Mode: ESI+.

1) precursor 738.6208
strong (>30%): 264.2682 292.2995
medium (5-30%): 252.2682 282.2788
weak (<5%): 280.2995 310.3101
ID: Likely formula C44H85NO8 ([M+H-H2O]+, ion C44H84NO7+). Likely class: Sphingolipids. Confidence 0.97. RT 3502 s.
Assigned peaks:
252.2682 C17H34N+
264.2682 C18H34N+
282.2788 C18H36NO+
292.2995 C20H38N+

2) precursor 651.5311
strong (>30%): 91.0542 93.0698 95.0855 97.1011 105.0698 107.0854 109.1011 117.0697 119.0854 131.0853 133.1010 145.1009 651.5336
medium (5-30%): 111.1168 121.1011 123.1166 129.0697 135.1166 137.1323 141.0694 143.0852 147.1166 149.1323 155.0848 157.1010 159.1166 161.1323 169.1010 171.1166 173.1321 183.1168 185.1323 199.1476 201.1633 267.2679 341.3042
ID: Likely formula C43H72O5 ([M+H-H2O]+, ion C43H71O4+). Likely class: Glycerolipids. Confidence 0.95. RT 3223 s.
Assigned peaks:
91.0542 C7H7+
93.0698 C7H9+
95.0855 C7H11+
97.1011 C7H13+
105.0698 C8H9+
107.0854 C8H11+
109.1011 C8H13+
111.1168 C8H15+
117.0697 C9H9+
119.0854 C9H11+
121.1011 C9H13+
123.1166 C9H15+
129.0697 C10H9+
131.0853 C10H11+
133.1010 C10H13+
135.1166 C10H15+
137.1323 C10H17+
141.0694 C11H9+
143.0852 C11H11+
145.1009 C11H13+
147.1166 C11H15+
149.1323 C11H17+
155.0848 C12H11+
157.1010 C12H13+
159.1166 C12H15+
161.1323 C12H17+
169.1010 C13H13+
171.1166 C13H15+
173.1321 C13H17+
183.1168 C14H15+
185.1323 C14H17+
199.1476 C15H19+
201.1633 C15H21+
267.2679 C18H35O+
341.3042 C21H41O3+
651.5336 precursor

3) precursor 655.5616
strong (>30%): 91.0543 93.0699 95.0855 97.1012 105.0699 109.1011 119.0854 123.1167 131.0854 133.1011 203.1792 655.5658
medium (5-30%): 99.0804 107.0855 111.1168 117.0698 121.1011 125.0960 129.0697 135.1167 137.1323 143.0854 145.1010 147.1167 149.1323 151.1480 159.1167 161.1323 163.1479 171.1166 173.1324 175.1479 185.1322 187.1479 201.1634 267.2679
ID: Likely formula C43H76O5 ([M+H-H2O]+, ion C43H75O4+). Likely class: Glycerolipids. Confidence 0.97. RT 3481 s.
Assigned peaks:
91.0543 C7H7+
93.0699 C7H9+
95.0855 C7H11+
97.1012 C7H13+
99.0804 C6H11O+
105.0699 C8H9+
107.0855 C8H11+
109.1011 C8H13+
111.1168 C8H15+
117.0698 C9H9+
119.0854 C9H11+
121.1011 C9H13+
123.1167 C9H15+
125.0960 C8H13O+
129.0697 C10H9+
131.0854 C10H11+
133.1011 C10H13+
135.1167 C10H15+
137.1323 C10H17+
143.0854 C11H11+
145.1010 C11H13+
147.1167 C11H15+
149.1323 C11H17+
151.1480 C11H19+
159.1167 C12H15+
161.1323 C12H17+
163.1479 C12H19+
171.1166 C13H15+
173.1324 C13H17+
175.1479 C13H19+
185.1322 C14H17+
187.1479 C14H19+
201.1634 C15H21+
203.1792 C15H23+
267.2679 C18H35O+
655.5658 precursor

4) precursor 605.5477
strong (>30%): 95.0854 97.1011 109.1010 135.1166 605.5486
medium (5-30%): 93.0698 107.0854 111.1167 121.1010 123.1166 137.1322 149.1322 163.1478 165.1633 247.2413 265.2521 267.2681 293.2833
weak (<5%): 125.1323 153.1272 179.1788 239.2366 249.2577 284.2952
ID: Ion formula C39H73O4+; adduct and structure open. Likely class: Glycerolipids. Confidence 0.96. RT 3557 s.
Assigned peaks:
93.0698 C7H9+
95.0854 C7H11+
97.1011 C7H13+
107.0854 C8H11+
109.1010 C8H13+
111.1167 C8H15+
121.1010 C9H13+
123.1166 C9H15+
125.1323 C9H17+
135.1166 C10H15+
137.1322 C10H17+
149.1322 C11H17+
153.1272 C10H17O+
163.1478 C12H19+
165.1633 C12H21+
247.2413 C18H31+
265.2521 C18H33O+
267.2681 C18H35O+
293.2833 C20H37O+
605.5486 precursor

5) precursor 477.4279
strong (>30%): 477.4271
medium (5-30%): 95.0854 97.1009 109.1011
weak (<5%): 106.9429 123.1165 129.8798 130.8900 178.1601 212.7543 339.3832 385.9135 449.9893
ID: Ion formula C31H57O3+; adduct and structure open. Confidence 0.91. RT 3570 s.
Assigned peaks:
95.0854 C7H11+
97.1009 C7H13+
109.1011 C8H13+
123.1165 C9H15+
477.4271 precursor

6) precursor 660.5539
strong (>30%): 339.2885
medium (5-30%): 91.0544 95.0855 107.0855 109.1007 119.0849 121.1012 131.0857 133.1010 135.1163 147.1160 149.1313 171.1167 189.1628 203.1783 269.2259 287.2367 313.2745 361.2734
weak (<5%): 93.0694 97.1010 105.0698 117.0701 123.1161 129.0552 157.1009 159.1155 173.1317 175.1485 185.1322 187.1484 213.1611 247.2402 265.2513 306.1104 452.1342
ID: Ion formula probably C41H74NO5+. RT 3531 s.
Assigned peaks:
91.0544 C7H7+
93.0694 C7H9+
95.0855 C7H11+
97.1010 C7H13+
105.0698 C8H9+
107.0855 C8H11+
109.1007 C8H13+
117.0701 C9H9+
119.0849 C9H11+
121.1012 C9H13+
123.1161 C9H15+
131.0857 C10H11+
133.1010 C10H13+
135.1163 C10H15+
147.1160 C11H15+
149.1313 C11H17+
157.1009 C12H13+
171.1167 C13H15+
175.1485 C13H19+
189.1628 C14H21+
203.1783 C15H23+
265.2513 C18H33O+
269.2259 C20H29+
287.2367 C20H31O+
313.2745 C19H37O3+
339.2885 C21H39O3+
361.2734 C23H37O3+

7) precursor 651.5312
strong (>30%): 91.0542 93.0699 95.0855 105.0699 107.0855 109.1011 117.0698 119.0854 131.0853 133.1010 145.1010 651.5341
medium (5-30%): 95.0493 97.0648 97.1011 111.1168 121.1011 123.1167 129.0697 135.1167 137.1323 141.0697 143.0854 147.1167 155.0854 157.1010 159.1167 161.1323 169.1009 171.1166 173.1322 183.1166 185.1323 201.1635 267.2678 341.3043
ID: Likely formula C43H72O5 ([M+H-H2O]+, ion C43H71O4+). Confidence 0.95. RT 3337 s.
Assigned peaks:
91.0542 C7H7+
93.0699 C7H9+
95.0493 C6H7O+
95.0855 C7H11+
97.0648 C6H9O+
97.1011 C7H13+
105.0699 C8H9+
107.0855 C8H11+
109.1011 C8H13+
111.1168 C8H15+
117.0698 C9H9+
119.0854 C9H11+
121.1011 C9H13+
123.1167 C9H15+
129.0697 C10H9+
131.0853 C10H11+
133.1010 C10H13+
135.1167 C10H15+
137.1323 C10H17+
141.0697 C11H9+
143.0854 C11H11+
145.1010 C11H13+
147.1167 C11H15+
155.0854 C12H11+
157.1010 C12H13+
159.1167 C12H15+
161.1323 C12H17+
169.1009 C13H13+
171.1166 C13H15+
173.1322 C13H17+
183.1166 C14H15+
185.1323 C14H17+
201.1635 C15H21+
267.2678 C18H35O+
341.3043 C21H41O3+
651.5341 precursor

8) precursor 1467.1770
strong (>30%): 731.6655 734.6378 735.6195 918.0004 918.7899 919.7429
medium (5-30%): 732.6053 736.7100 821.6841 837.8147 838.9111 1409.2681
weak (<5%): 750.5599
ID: Unassigned. RT 3243 s.

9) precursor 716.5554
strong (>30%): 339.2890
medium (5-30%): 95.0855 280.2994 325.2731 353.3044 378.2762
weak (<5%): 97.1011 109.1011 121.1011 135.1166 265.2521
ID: Likely formula C40H78NO7P ([M+H]+, ion C40H79NO7P+). Likely class: Glycerophospholipids. Confidence 0.99. RT 3517 s.
Assigned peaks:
95.0855 C7H11+
121.1011 C9H13+
135.1166 C10H15+
280.2994 C19H38N+
325.2731 C20H37O3+
339.2890 C21H39O3+
353.3044 C22H41O3+
378.2762 C19H41NO4P+

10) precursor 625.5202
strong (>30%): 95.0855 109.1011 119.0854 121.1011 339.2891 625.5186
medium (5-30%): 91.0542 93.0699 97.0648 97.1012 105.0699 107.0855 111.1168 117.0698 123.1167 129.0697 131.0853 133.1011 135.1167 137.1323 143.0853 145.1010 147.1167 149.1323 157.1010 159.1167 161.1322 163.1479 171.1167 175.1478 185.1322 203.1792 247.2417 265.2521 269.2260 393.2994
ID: Likely formula C41H70O5 ([M+H-H2O]+, ion C41H69O4+). Likely class: Glycerolipids. Confidence 0.98. RT 3201 s.
Assigned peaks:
91.0542 C7H7+
93.0699 C7H9+
95.0855 C7H11+
97.0648 C6H9O+
97.1012 C7H13+
105.0699 C8H9+
107.0855 C8H11+
109.1011 C8H13+
111.1168 C8H15+
117.0698 C9H9+
119.0854 C9H11+
121.1011 C9H13+
123.1167 C9H15+
129.0697 C10H9+
131.0853 C10H11+
133.1011 C10H13+
135.1167 C10H15+
137.1323 C10H17+
143.0853 C11H11+
145.1010 C11H13+
147.1167 C11H15+
149.1323 C11H17+
157.1010 C12H13+
159.1167 C12H15+
161.1322 C12H17+
163.1479 C12H19+
171.1167 C13H15+
175.1478 C13H19+
185.1322 C14H17+
203.1792 C15H23+
247.2417 C18H31+
265.2521 C18H33O+
269.2260 C20H29+
339.2891 C21H39O3+
393.2994 C24H41O4+
625.5186 precursor

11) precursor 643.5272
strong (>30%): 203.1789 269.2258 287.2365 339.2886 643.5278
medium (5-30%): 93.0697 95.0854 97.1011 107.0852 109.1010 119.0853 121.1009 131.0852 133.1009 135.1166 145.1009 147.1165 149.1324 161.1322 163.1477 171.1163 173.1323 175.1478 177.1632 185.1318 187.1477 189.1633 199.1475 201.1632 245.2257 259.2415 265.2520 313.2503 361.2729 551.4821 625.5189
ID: Likely formula C41H70O5 ([M+H]+, ion C41H71O5+). Likely class: Glycerolipids. Confidence 0.99. RT 3538 s.
Assigned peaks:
93.0697 C7H9+
95.0854 C7H11+
97.1011 C7H13+
107.0852 C8H11+
109.1010 C8H13+
119.0853 C9H11+
121.1009 C9H13+
131.0852 C10H11+
133.1009 C10H13+
135.1166 C10H15+
145.1009 C11H13+
147.1165 C11H15+
149.1324 C11H17+
161.1322 C12H17+
163.1477 C12H19+
171.1163 C13H15+
173.1323 C13H17+
175.1478 C13H19+
177.1632 C13H21+
185.1318 C14H17+
187.1477 C14H19+
189.1633 C14H21+
199.1475 C15H19+
201.1632 C15H21+
203.1789 C15H23+
245.2257 C18H29+
259.2415 C19H31+
265.2520 C18H33O+
269.2258 C20H29+
287.2365 C20H31O+
339.2886 C21H39O3+
361.2729 C23H37O3+
551.4821 C38H63O2+ loss of C3H8O3
625.5189 C41H69O4+ loss of H2O
643.5278 precursor

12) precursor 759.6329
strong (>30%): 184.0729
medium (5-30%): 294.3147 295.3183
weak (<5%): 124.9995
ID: Lipid: SM 38:1;O2 (C43H87N2O6P, [M+H]+). RT 3428 s.
Assigned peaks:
184.0729 C5H15NO4P+
294.3147 C20H40N+

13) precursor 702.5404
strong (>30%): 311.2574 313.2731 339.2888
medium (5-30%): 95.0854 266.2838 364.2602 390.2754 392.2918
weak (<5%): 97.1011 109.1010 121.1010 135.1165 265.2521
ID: Likely formula C39H76NO7P ([M+H]+, ion C39H77NO7P+). Likely class: Glycerophospholipids. Confidence 0.98. RT 3492 s.
Assigned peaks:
95.0854 C7H11+
109.1010 C8H13+
121.1010 C9H13+
135.1165 C10H15+
266.2838 C18H36N+
311.2574 C19H35O3+
313.2731 C19H37O3+
339.2888 C21H39O3+
364.2602 C18H39NO4P+
390.2754 C20H41NO4P+
392.2918 C20H43NO4P+

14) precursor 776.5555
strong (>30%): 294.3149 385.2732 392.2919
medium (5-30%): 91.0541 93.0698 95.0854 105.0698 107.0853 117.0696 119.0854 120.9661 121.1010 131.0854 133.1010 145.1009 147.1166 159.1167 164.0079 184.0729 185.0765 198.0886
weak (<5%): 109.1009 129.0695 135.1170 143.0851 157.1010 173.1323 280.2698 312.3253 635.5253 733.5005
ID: Ion formula C45H79NO7P+; adduct and structure open. Likely class: Glycerophospholipids. Confidence 1.00. RT 3421 s.
Assigned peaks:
91.0541 C7H7+
93.0698 C7H9+
95.0854 C7H11+
105.0698 C8H9+
107.0853 C8H11+
117.0696 C9H9+
119.0854 C9H11+
121.1010 C9H13+
129.0695 C10H9+
131.0854 C10H11+
133.1010 C10H13+
135.1170 C10H15+
145.1009 C11H13+
147.1166 C11H15+
159.1167 C12H15+
184.0729 C5H15NO4P+
198.0886 C6H17NO4P+
294.3149 C20H40N+
312.3253 C20H42NO+
385.2732 C25H37O3+
392.2919 C20H43NO4P+

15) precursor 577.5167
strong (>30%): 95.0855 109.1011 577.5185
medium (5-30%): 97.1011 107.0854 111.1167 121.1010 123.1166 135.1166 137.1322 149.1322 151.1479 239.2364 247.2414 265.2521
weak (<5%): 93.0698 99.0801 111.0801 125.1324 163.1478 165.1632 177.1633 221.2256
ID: Ion formula C37H69O4+; adduct and structure open. Confidence 1.00. RT 3409 s.
Assigned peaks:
93.0698 C7H9+
95.0855 C7H11+
97.1011 C7H13+
107.0854 C8H11+
109.1011 C8H13+
111.1167 C8H15+
121.1010 C9H13+
123.1166 C9H15+
125.1324 C9H17+
135.1166 C10H15+
137.1322 C10H17+
149.1322 C11H17+
151.1479 C11H19+
163.1478 C12H19+
165.1632 C12H21+
177.1633 C13H21+
239.2364 C16H31O+
247.2414 C18H31+
265.2521 C18H33O+
577.5185 precursor

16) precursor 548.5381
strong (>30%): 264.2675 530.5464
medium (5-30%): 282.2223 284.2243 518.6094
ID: Cer 18:1;O2/18:0, C36H71NO3, [M+H-H2O]+; ceramide by its class-specific fragments. RT 3505 s.
Assigned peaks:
264.2675 C18H34N+

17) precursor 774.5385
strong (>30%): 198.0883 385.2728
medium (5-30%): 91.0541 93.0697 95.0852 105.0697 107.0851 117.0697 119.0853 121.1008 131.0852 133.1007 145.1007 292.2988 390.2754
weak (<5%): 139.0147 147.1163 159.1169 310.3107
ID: C45H76NO7P, seen as [M+H]+: PE O-40:8. (ether phosphatidylethanolamine). RT 3263 s.
Assigned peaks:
91.0541 C7H7+
93.0697 C7H9+
95.0852 C7H11+
105.0697 C8H9+
107.0851 C8H11+
117.0697 C9H9+
119.0853 C9H11+
121.1008 C9H13+
131.0852 C10H11+
133.1007 C10H13+
139.0147 C3H8O4P+
145.1007 C11H13+
147.1163 C11H15+
159.1169 C12H15+
198.0883 C6H17NO4P+
292.2988 C20H38N+
310.3107 C20H40NO+
385.2728 C25H37O3+
390.2754 C20H41NO4P+

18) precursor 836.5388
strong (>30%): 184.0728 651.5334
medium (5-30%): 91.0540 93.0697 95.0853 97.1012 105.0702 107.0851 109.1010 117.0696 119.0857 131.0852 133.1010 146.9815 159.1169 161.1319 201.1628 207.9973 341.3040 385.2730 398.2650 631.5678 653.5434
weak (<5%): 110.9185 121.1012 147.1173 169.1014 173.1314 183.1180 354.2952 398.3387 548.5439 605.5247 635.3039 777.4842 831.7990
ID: [M+H]+ of PS 40:6, C46H78NO10P. Confidence 0.95. RT 3526 s.
Assigned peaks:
91.0540 C7H7+
93.0697 C7H9+
95.0853 C7H11+
97.1012 C7H13+
105.0702 C8H9+
107.0851 C8H11+
109.1010 C8H13+
117.0696 C9H9+
119.0857 C9H11+
121.1012 C9H13+
131.0852 C10H11+
133.1010 C10H13+
159.1169 C12H15+
161.1319 C12H17+
173.1314 C13H17+
184.0728 C5H15NO4P+
201.1628 C15H21+
341.3040 C21H41O3+
385.2730 C25H37O3+
398.2650 C18H41NO6P+

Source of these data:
Source: Mus musculus
MS platform: LTQ Orbitrap Velos
Preparation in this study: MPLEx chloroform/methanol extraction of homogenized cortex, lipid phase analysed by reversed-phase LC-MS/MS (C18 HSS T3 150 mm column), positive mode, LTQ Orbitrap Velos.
Material: brain cortex
Strain: C57BL/6J
Method: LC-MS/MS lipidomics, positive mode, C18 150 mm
Extract: MPLEx chloroform/methanol, lipid phase
Treatment: West Nile virus E218A mutant
Time: 4 days
Study: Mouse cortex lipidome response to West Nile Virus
Keywords: omics, lipidomics, WNV
Accession: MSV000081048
